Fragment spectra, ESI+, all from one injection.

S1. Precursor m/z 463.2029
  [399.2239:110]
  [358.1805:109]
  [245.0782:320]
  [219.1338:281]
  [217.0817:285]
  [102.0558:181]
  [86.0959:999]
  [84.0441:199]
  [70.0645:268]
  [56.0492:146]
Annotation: Ion C18H31N4O10+, likely [M+H]+ of C18H30N4O10; structure open. Elutes at 5.7 min.
Assigned peaks: 219.1338 C9H19N2O4+; 217.0817 C8H13N2O5+; 102.0558 C4H8NO2+; 86.0959 C5H12N+; 84.0441 C4H6NO+; 70.0645 C4H8N+; 56.0492 C3H6N+

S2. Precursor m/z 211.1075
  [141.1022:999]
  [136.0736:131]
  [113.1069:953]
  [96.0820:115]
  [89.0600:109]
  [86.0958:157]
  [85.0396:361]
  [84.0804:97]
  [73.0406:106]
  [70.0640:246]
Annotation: Composition C10H15N2O3+; not identified further. Elutes at 5.7 min.
Chance of each structure for C10H14N2O3 [M+H]+: 1-acetyl-3-(2-methylpropylidene)piperazine-2,5-dione, CC(=O)N1CC(=O)NC(=CC(C)C)C1=O, p=0.15; something else, p=0.85
Assigned peaks: 141.1022 C7H13N2O+ (C3H2O2 lost); 113.1069 C6H13N2+ (C4H2O3 lost); 89.0600 C4H9O2+ (C6H6N2O lost); 86.0958 C5H12N+ (C5H3NO3 lost); 85.0396 C3H5N2O+ (C7H10O2 lost); 84.0804 C5H10N+ (C5H5NO3 lost); 73.0406 C2H5N2O+ (C8H10O2 lost)

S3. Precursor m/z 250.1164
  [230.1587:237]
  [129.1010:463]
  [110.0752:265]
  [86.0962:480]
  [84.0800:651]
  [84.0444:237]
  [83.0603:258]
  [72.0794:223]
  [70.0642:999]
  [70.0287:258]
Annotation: Composition C10H17N3NaO3+; not identified further. This ion alone may not settle the call. Elutes at 5.7 min.
Assigned peaks: 86.0962 C5H12N+ (C5H5N2NaO3 lost); 84.0800 C5H10N+ (C5H7N2NaO3 lost); 84.0444 C4H6NO+ (C6H11N2NaO2 lost); 83.0603 C4H7N2+ (C6H10NNaO3 lost); 70.0642 C4H8N+ (C6H9N2NaO3 lost); 70.0287 C3H4NO+ (C7H13N2NaO2 lost)

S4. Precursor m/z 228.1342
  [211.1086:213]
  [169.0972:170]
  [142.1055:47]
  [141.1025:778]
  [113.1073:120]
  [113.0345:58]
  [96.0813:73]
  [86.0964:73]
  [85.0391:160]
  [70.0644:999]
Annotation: Composition C10H18N3O3+; not identified further. Class: Carboxylic acids and derivatives. Elutes at 5.7 min.
Assigned peaks: 211.1086 C10H15N2O3+ (NH3 lost); 169.0972 C8H13N2O2+ (C2H5NO lost); 141.1025 C7H13N2O+ (C3H5NO2 lost); 113.1073 C6H13N2+ (C4H5NO3 lost); 113.0345 C4H5N2O2+ (C6H13NO lost); 96.0813 C6H10N+ (C4H8N2O3 lost); 86.0964 C5H12N+ (C5H6N2O3 lost); 85.0391 C3H5N2O+ (C7H13NO2 lost); 70.0644 C4H8N+ (C6H10N2O3 lost)

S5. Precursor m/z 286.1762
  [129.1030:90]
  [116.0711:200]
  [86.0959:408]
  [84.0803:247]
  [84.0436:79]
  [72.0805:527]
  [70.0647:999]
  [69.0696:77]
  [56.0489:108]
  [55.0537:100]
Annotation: Ion C13H24N3O4+, likely [M+H]+ of C13H23N3O4; structure open. Class: Carboxylic acids and derivatives. Elutes at 5.7 min.
Assigned peaks: 129.1030 C6H13N2O+ (C7H11NO3 lost); 116.0711 C5H10NO2+ (C8H14N2O2 lost); 86.0959 C5H12N+; 84.0803 C5H10N+; 84.0436 C4H6NO+; 72.0805 C4H10N+; 70.0647 C4H8N+; 69.0696 C5H9+; 56.0489 C3H6N+; 55.0537 C4H7+

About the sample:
Sample origin: Pseudomonas aeruginosa
MS platform: timsTOF Pro
Study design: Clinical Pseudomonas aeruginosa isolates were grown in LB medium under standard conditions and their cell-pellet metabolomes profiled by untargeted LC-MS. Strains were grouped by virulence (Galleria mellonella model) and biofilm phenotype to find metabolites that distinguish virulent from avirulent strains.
Preparation in this study: Cell pellets extracted in methanol with internal standards, dried, resuspended in 50% acetonitrile with 0.1% formic acid; reversed-phase C18 UHPLC on a Bruker timsTOF Pro, ESI positive.
Time: grown to OD600 about 2
Material: bacterial cell pellet
Extract: methanol
Strain: isolate MHH17546
Method: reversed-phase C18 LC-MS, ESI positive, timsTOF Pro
Medium: LB medium
Dataset: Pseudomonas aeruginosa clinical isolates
Tags: Pseudomonas aeruginosa
MassIVE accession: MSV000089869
